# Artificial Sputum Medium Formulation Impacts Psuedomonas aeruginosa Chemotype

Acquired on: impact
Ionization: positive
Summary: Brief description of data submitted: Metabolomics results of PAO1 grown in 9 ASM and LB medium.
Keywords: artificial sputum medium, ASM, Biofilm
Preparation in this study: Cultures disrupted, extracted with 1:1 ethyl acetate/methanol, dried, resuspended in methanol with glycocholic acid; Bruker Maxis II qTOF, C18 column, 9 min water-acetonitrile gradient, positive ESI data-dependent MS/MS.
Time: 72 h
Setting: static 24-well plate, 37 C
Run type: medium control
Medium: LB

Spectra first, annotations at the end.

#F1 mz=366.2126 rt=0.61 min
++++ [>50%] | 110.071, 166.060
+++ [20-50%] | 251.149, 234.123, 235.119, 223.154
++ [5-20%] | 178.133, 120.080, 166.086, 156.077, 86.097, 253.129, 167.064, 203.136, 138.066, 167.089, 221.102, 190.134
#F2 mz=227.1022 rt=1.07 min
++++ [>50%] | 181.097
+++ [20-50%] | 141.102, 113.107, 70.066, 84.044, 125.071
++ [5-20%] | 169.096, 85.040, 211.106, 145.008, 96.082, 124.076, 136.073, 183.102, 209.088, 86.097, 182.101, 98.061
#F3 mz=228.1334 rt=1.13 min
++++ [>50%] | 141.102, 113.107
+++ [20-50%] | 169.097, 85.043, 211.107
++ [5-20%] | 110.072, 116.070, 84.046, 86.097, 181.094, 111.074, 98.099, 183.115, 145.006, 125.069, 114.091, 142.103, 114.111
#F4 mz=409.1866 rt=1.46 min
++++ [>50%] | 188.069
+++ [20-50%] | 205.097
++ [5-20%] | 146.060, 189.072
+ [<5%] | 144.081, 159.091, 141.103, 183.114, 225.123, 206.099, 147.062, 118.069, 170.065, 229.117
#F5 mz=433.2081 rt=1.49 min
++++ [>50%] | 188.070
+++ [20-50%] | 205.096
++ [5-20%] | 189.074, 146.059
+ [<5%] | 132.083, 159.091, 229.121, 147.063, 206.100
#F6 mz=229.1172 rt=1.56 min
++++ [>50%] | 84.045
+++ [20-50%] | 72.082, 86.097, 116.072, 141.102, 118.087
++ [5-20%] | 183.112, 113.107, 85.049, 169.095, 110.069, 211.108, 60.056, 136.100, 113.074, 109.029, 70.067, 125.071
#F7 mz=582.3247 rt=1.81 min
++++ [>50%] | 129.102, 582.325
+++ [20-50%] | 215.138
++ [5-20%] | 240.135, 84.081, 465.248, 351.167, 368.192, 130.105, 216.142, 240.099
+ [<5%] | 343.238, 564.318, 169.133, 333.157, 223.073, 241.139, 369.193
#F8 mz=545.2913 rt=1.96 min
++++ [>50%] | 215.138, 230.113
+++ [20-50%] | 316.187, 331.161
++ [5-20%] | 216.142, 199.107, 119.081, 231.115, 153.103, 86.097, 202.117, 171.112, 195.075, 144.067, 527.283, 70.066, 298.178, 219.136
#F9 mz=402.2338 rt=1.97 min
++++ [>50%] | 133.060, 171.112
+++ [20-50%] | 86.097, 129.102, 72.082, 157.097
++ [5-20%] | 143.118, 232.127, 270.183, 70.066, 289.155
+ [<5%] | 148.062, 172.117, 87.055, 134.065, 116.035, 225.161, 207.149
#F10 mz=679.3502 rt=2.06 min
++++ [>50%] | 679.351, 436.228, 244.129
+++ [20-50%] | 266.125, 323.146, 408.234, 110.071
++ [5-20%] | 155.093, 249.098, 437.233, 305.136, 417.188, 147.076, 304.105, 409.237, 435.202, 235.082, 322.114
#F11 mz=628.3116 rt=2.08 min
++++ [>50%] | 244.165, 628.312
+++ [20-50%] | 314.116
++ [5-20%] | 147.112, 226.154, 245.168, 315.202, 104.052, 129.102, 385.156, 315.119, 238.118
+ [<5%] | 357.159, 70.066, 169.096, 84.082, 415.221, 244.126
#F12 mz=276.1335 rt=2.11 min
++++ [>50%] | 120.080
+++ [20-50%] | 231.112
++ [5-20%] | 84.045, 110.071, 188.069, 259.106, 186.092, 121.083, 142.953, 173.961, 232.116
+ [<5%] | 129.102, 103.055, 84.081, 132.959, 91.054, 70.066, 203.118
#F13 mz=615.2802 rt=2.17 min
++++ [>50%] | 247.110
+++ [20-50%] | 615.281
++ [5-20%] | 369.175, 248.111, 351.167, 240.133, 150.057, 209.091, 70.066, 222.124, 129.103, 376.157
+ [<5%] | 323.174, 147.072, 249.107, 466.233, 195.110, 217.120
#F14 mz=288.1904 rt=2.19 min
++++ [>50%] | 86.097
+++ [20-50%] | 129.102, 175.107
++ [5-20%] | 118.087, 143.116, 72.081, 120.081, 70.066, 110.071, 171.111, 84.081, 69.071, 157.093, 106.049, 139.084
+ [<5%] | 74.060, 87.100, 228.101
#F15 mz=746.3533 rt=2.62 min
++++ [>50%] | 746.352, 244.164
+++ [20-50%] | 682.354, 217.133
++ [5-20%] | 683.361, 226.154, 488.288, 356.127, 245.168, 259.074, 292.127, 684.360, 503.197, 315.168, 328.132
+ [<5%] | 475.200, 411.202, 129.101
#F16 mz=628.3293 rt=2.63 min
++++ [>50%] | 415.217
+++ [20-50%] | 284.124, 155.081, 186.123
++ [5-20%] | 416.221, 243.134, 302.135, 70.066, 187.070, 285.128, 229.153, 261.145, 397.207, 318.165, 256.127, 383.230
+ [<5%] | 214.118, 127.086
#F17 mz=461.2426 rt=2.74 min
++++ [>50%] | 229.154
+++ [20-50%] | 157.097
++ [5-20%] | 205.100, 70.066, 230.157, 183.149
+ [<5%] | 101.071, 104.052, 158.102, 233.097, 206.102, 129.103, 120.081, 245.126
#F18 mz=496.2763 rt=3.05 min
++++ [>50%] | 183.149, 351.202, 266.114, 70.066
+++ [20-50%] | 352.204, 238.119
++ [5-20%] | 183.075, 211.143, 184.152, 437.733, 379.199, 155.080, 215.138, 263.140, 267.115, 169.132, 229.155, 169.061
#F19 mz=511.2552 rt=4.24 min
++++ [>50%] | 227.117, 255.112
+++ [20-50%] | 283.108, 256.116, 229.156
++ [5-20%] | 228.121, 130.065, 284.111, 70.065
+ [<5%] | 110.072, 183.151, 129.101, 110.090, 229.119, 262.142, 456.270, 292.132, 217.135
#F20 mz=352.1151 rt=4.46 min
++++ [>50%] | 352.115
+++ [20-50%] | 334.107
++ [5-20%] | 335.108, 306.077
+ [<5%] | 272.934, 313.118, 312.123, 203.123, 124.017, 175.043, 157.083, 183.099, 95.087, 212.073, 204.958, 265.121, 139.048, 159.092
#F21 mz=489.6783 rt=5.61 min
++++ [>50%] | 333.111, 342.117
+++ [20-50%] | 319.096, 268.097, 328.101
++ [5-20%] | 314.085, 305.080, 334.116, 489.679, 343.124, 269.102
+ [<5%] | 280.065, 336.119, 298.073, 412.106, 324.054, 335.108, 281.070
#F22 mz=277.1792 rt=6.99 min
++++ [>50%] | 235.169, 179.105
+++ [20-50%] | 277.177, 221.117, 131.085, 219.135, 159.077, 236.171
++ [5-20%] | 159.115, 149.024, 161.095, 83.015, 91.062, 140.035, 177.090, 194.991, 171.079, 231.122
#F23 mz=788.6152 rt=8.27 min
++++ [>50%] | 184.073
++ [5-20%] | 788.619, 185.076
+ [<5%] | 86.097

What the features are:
F1 (366.2126): Ion C17H28N5O4+, likely [M+H]+ of C17H27N5O4; structure open. Confidence 0.99.
Chance of each structure for C17H27N5O4 [M+H]+: CC(C)CC(N)C(=O)NC(Cc1cnc[nH]1)C(=O)N1CCCC1C(=O)O, p=0.47; CCC(C)C(N)C(=O)NC(Cc1cnc[nH]1)C(=O)N1CCCC1C(=O)O, p=0.11; not listed, p=0.42
Peak assignments: m/z 86.097 C5H12N+; m/z 110.071 C5H8N3+; m/z 120.080 C8H10N+; m/z 138.066 C6H8N3O+; m/z 156.077 C6H10N3O2+; m/z 166.060 C7H8N3O2+; m/z 166.086 C9H12NO2+; m/z 178.133 C10H16N3+ loss of C7H12N2O4; m/z 190.134 C11H16N3+ loss of C6H12N2O4; m/z 221.102 C10H13N4O2+ loss of C7H15NO2; m/z 223.154 C11H19N4O+ loss of C6H9NO3; m/z 234.123 C12H16N3O2+ loss of C5H12N2O2; m/z 235.119 C11H15N4O2+ loss of C6H13NO2; m/z 251.149 C12H19N4O2+ loss of C5H9NO2; m/z 253.129 C11H17N4O3+ loss of C6H11NO
F2 (227.1022): Ion C10H15N2O4+, likely [M+H]+ of C10H14N2O4; structure open. Class: Carboxylic acids and derivatives. Confidence 0.93.
Chance of each structure for C10H14N2O4 [M+H]+: Cyclo(Pro-Glu), O=C(O)CCC1NC(=O)C2CCCN2C1=O, p=0.50; not listed, p=0.50
Peak assignments: m/z 84.044 C4H6NO+ loss of C6H9NO3; m/z 85.040 C3H5N2O+ loss of C7H10O3; m/z 86.097 C5H12N+ loss of C5H3NO4; m/z 96.082 C6H10N+ loss of C4H5NO4; m/z 113.107 C6H13N2+ loss of C4H2O4; m/z 124.076 C7H10NO+ loss of C3H5NO3; m/z 125.071 C6H9N2O+ loss of C4H6O3; m/z 141.102 C7H13N2O+ loss of C3H2O3; m/z 169.096 C8H13N2O2+ loss of C2H2O2; m/z 181.097 C9H13N2O2+ loss of CH2O2
F3 (228.1334): Ion C10H18N3O3+, likely [M+H]+ of C10H17N3O3; structure open. Class: Carboxylic acids and derivatives. Confidence 0.94.
Chance of each structure for C10H17N3O3 [M+H]+: CC(C)CC1NC(=O)C(CC(N)=O)NC1=O, p=0.13; Cordycedipeptide A, CCC(C)C1NC(=O)C(CC(N)=O)NC1=O, p=0.13; not listed, p=0.74
Peak assignments: m/z 86.097 C5H12N+ loss of C5H6N2O3; m/z 110.072 C5H8N3+ loss of C5H10O3; m/z 113.107 C6H13N2+ loss of C4H5NO3; m/z 114.091 C6H12NO+ loss of C4H6N2O2; m/z 116.070 C5H10NO2+ loss of C5H8N2O; m/z 141.102 C7H13N2O+ loss of C3H5NO2; m/z 169.097 C8H13N2O2+ loss of C2H5NO; m/z 211.107 C10H15N2O3+ loss of NH3
F4 (409.1866): The ion is C22H25N4O4+. Class: Indoles and derivatives.
Chance of each structure for C11H12N2O2 [2M+H]+: Tryptophan, NC(Cc1c[nH]c2ccccc12)C(=O)O, p=0.30; not listed, p=0.70
Peak assignments: m/z 144.081 C10H10N+; m/z 146.060 C9H8NO+; m/z 188.069 C11H10NO2+; m/z 205.097 C11H13N2O2+
F5 (433.2081): Ion C21H29N4O6+, likely [M+H]+ of C21H28N4O6; structure open.
Peak assignments: m/z 146.059 C9H8NO+; m/z 188.070 C11H10NO2+; m/z 205.096 C11H13N2O2+
F6 (229.1172): Ion C10H17N2O4+, likely [M+H]+ of C10H16N2O4; structure open. Class: Carboxylic acids and derivatives.
Peak assignments: m/z 72.082 C4H10N+ loss of C6H7NO4; m/z 84.045 C4H6NO+ loss of C6H11NO3; m/z 86.097 C5H12N+ loss of C5H5NO4; m/z 109.029 C6H5O2+ loss of C4H12N2O2; m/z 113.107 C6H13N2+ loss of C4H4O4; m/z 116.072 C5H10NO2+ loss of C5H7NO2; m/z 118.087 C5H12NO2+ loss of C5H5NO2; m/z 125.071 C6H9N2O+ loss of C4H8O3; m/z 141.102 C7H13N2O+ loss of C3H4O3; m/z 183.112 C9H15N2O2+ loss of CH2O2; m/z 211.108 C10H15N2O3+ loss of H2O
F7 (582.3247): Ion C26H44N7O8+, likely [M+H]+ of C26H43N7O8; structure open. Class: Polypeptides. Confidence 0.96.
Peak assignments: m/z 84.081 C5H10N+; m/z 129.102 C6H13N2O+; m/z 215.138 C10H19N2O3+; m/z 240.135 C11H18N3O3+; m/z 343.238 C21H31N2O2+; m/z 351.167 C16H23N4O5+; m/z 368.192 C16H26N5O5+; m/z 582.325 C26H44N7O8+ precursor
F8 (545.2913): Ion C23H41N6O9+, likely [M+H]+ of C23H40N6O9; structure open. Class: Carboxylic acids and derivatives.
Chance of each structure for C23H40N6O9 [M+H]+: CC(C)C(NC(=O)C1CCCN1C(=O)C(NC(=O)C(CCC(N)=O)NC(=O)C(N)C(C)O)C(C)O)C(=O)O (in silico), p=0.22; not listed, p=0.78
Peak assignments: m/z 70.066 C4H8N+; m/z 86.097 C5H12N+; m/z 119.081 C4H11N2O2+; m/z 153.103 C8H13N2O+; m/z 171.112 C8H15N2O2+; m/z 195.075 C9H11N2O3+; m/z 199.107 C9H15N2O3+; m/z 215.138 C10H19N2O3+; m/z 230.113 C9H16N3O4+; m/z 316.187 C14H26N3O5+; m/z 331.161 C13H23N4O6+; m/z 527.283 C23H39N6O8+ loss of H2O
F9 (402.2338): Ion C17H32N5O6+, likely [M+H]+ of C17H31N5O6; structure open. Class: Polypeptides.
Chance of each structure for C17H31N5O6 [M+H]+: CC(C)CC(N)C(=O)NCC(=O)NC(C(=O)NC(CC(N)=O)C(=O)O)C(C)C (in silico), p=0.07; CCC(C)C(N)C(=O)NCC(=O)NC(C(=O)NC(CC(N)=O)C(=O)O)C(C)C (in silico), p=0.06; not listed, p=0.87
Peak assignments: m/z 70.066 C4H8N+; m/z 86.097 C5H12N+; m/z 87.055 C3H7N2O+; m/z 116.035 C4H6NO3+; m/z 129.102 C6H13N2O+; m/z 133.060 C4H9N2O3+; m/z 143.118 C7H15N2O+; m/z 148.062 C6H6N5+; m/z 157.097 C7H13N2O2+; m/z 171.112 C8H15N2O2+; m/z 232.127 C9H18N3O4+ loss of C8H14N2O2; m/z 289.155 C16H21N2O3+ loss of CH11N3O3
F10 (679.3502): Ion C29H47N10O9+, likely [M+H]+ of C29H46N10O9; structure open. Class: Polypeptides. Confidence 0.97.
Chance of each structure for C29H46N10O9 [M+H]+: CC(C)CC(NC(=O)CNC(=O)C(CCC(N)=O)NC(=O)C(N)Cc1cnc[nH]1)C(=O)N1CCCC1C(=O)NC(CCC(N)=O)C(=O)O, p=0.46; CCC(C)C(NC(=O)CNC(=O)C(CCC(N)=O)NC(=O)C(N)Cc1cnc[nH]1)C(=O)N1CCCC1C(=O)NC(CCC(N)=O)C(=O)O (in silico), p=0.05; not listed, p=0.49
Peak assignments: m/z 110.071 C5H8N3+; m/z 147.076 C5H11N2O3+; m/z 155.093 C6H11N4O+; m/z 679.351 C29H47N10O9+ precursor
F11 (628.3116): Ion C27H46N7O8S+, likely [M+H]+ of C27H45N7O8S; structure open. Class: Polypeptides.
Chance of each structure for C27H45N7O8S [M+H]+: CSCCC(NC(=O)C(C)NC(=O)C1CCC(=O)N1)C(=O)NC(C)C(=O)N1CCCC1C(=O)NC(CCCCN)C(=O)O (in silico), p=0.20; not listed, p=0.80
Peak assignments: m/z 104.052 C4H10NS+; m/z 129.102 C6H13N2O+; m/z 147.112 C6H15N2O2+; m/z 226.154 C11H20N3O2+; m/z 238.118 C11H16N3O3+; m/z 244.165 C11H22N3O3+; m/z 315.202 C14H27N4O4+; m/z 385.156 C16H25N4O5S+; m/z 628.312 C27H46N7O8S+ precursor
F12 (276.1335): The ion is C14H18N3O3+. Class: Carboxylic acids and derivatives. Confidence 1.00.
Chance of each structure for C14H17N3O3 [M+H]+: Cyclo(S-Phe-S-Gln), NC(=O)CCC1NC(=O)C(Cc2ccccc2)NC1=O, p=0.30; not listed, p=0.70
Peak assignments: m/z 84.045 C4H6NO+ loss of C10H12N2O2; m/z 103.055 C8H7+ loss of C6H11N3O3; m/z 110.071 C5H8N3+ loss of C9H10O3; m/z 120.080 C8H10N+ loss of C6H8N2O3; m/z 129.102 C6H13N2O+ loss of C8H5NO2; m/z 186.092 C12H12NO+ loss of C2H6N2O2; m/z 188.069 C11H10NO2+ loss of C3H8N2O; m/z 231.112 C13H15N2O2+ loss of CH3NO; m/z 259.106 C14H15N2O3+ loss of NH3
F13 (615.2802): Ion C26H43N6O9S+, likely [M+H]+ of C26H42N6O9S; structure open. Class: Polypeptides.
Chance of each structure for C26H42N6O9S [M+H]+: CSCCC(NC(=O)C1CCCN1C(=O)C(CCC(=O)O)NC(=O)C(CCCCN)NC(=O)C1CCC(=O)N1)C(=O)O (in silico), p=0.23; not listed, p=0.77
Peak assignments: m/z 70.066 C4H8N+; m/z 129.103 C6H13N2O+; m/z 150.057 C5H12NO2S+; m/z 209.091 C10H13N2O3+; m/z 222.124 C11H16N3O2+; m/z 240.133 C11H18N3O3+; m/z 369.175 C16H25N4O6+; m/z 615.281 C26H43N6O9S+ precursor
F14 (288.1904): Ion C13H26N3O4+, likely [M+H]+ of C13H25N3O4; structure open. Class: Polypeptides. Confidence 0.94.
Chance of each structure for C13H25N3O4 [M+H]+: Leu-Gly-Val, CC(C)CC(N)C(=O)NCC(=O)NC(C(=O)O)C(C)C, p=0.27; Ile-Gly-Val, CCC(C)C(N)C(=O)NCC(=O)NC(C(=O)O)C(C)C, p=0.17; not listed, p=0.56
Peak assignments: m/z 69.071 C5H9+; m/z 70.066 C4H8N+; m/z 72.081 C4H10N+; m/z 74.060 C3H8NO+; m/z 84.081 C5H10N+; m/z 86.097 C5H12N+; m/z 106.049 C3H8NO3+ loss of C10H18N2O; m/z 110.071 C5H8N3+ loss of C8H18O4; m/z 118.087 C5H12NO2+ loss of C8H14N2O2; m/z 120.081 C8H10N+ loss of C5H16N2O4; m/z 129.102 C6H13N2O+ loss of C7H13NO3; m/z 175.107 C7H15N2O3+ loss of C6H11NO
F15 (746.3533): Ion C35H52N7O9S+, likely [M+H]+ of C35H51N7O9S; structure open. Class: Polypeptides. Confidence 0.95.
Chance of each structure for C35H51N7O9S [M+H]+: CS(=O)CCC(NC(=O)C1CCC(=O)N1)C(=O)N1CCCC1C(=O)NC(Cc1ccccc1)C(=O)N1CCCC1C(=O)NC(CCCCN)C(=O)O (in silico), p=0.20; not listed, p=0.80
Peak assignments: m/z 129.101 C6H13N2O+; m/z 217.133 C13H17N2O+; m/z 226.154 C11H20N3O2+; m/z 244.164 C11H22N3O3+; m/z 503.197 C24H31N4O6S+; m/z 746.352 C35H52N7O9S+ precursor
F16 (628.3293): Ion C27H46N7O10+, likely [M+H]+ of C27H45N7O10; structure open. Confidence 0.97.
Chance of each structure for C27H45N7O10 [M+H]+: CCC(C)C(NC(=O)C(CCC(=O)O)NC(=O)CNC(=O)C1CCCN1C(=O)C(NC(=O)C(N)CC(N)=O)C(C)C)C(=O)O (in silico), p=0.08; CC(C)CC(NC(=O)C(CCC(=O)O)NC(=O)CNC(=O)C1CCCN1C(=O)C(NC(=O)C(N)CC(N)=O)C(C)C)C(=O)O (in silico), p=0.03; not listed, p=0.89
Peak assignments: m/z 70.066 C4H8N+; m/z 127.086 C6H11N2O+; m/z 155.081 C7H11N2O2+; m/z 186.123 C8H16N3O2+; m/z 187.070 C7H11N2O4+; m/z 214.118 C9H16N3O3+; m/z 229.153 C11H21N2O3+; m/z 415.217 C18H31N4O7+
F17 (461.2426): The ion is C20H37N4O6S+. Class: Carboxylic acids and derivatives. Confidence 1.00.
Peak assignments: m/z 101.071 C4H9N2O+; m/z 104.052 C4H10NS+; m/z 157.097 C7H13N2O2+; m/z 183.149 C10H19N2O+; m/z 229.154 C11H21N2O3+
F18 (496.2763): Ion C23H38N5O7+, likely [M+H]+ of C23H37N5O7; structure open. Class: Polypeptides. Confidence 0.95.
Chance of each structure for C23H37N5O7 [M+H]+: CCC(C)C(NC(=O)C1CCCN1C(=O)CNC(=O)C1CCC(=O)N1)C(=O)NC(C(=O)O)C(C)C (in silico), p=0.15; CC(C)CC(NC(=O)C1CCCN1C(=O)CNC(=O)C1CCC(=O)N1)C(=O)NC(C(=O)O)C(C)C (in silico), p=0.04; not listed, p=0.81
Peak assignments: m/z 70.066 C4H8N+; m/z 169.061 C7H9N2O3+; m/z 169.132 C9H17N2O+; m/z 183.075 C8H11N2O3+; m/z 183.149 C10H19N2O+; m/z 211.143 C11H19N2O2+; m/z 215.138 C10H19N2O3+; m/z 229.155 C11H21N2O3+; m/z 238.119 C11H16N3O3+; m/z 263.140 C14H19N2O3+; m/z 266.114 C12H16N3O4+; m/z 351.202 C17H27N4O4+ loss of C6H11NO3; m/z 379.199 C18H27N4O5+ loss of C5H11NO2
F19 (511.2552): Ion C27H35N4O6+, likely [M+H]+ of C27H34N4O6; structure open. Confidence 0.94.
Peak assignments: m/z 70.065 C4H8N+; m/z 130.065 C9H8N+; m/z 227.117 C14H15N2O+; m/z 229.156 C11H21N2O3+; m/z 255.112 C15H15N2O2+; m/z 283.108 C16H15N2O3+
F20 (352.1151): The ion is C18H19NNaO5+. Confidence 0.96.
Peak assignments: m/z 95.087 C7H11+; m/z 312.123 C18H18NO4+ loss of HNaO; m/z 334.107 C18H17NNaO4+ loss of H2O; m/z 352.115 C18H19NNaO5+ precursor
F21 (489.6783): No annotation.
F22 (277.1792): The ion is C17H25O3+. Confidence 0.99.
Peak assignments: m/z 131.085 C10H11+ loss of C7H14O3; m/z 149.024 C8H5O3+ loss of C9H20; m/z 159.115 C12H15+ loss of C5H10O3; m/z 161.095 C11H13O+ loss of C6H12O2; m/z 177.090 C11H13O2+ loss of C6H12O; m/z 179.105 C11H15O2+ loss of C6H10O; m/z 221.117 C13H17O3+ loss of C4H8; m/z 235.169 C15H23O2+ loss of C2H2O; m/z 277.177 C17H25O3+ precursor
F23 (788.6152): Level 3: PC 36:1 | C44H86NO8P | [M+H]+. Only the total of carbons and double bonds is known.
Peak assignments: m/z 184.073 C5H15NO4P+; m/z 788.619 C44H87NO8P+ precursor
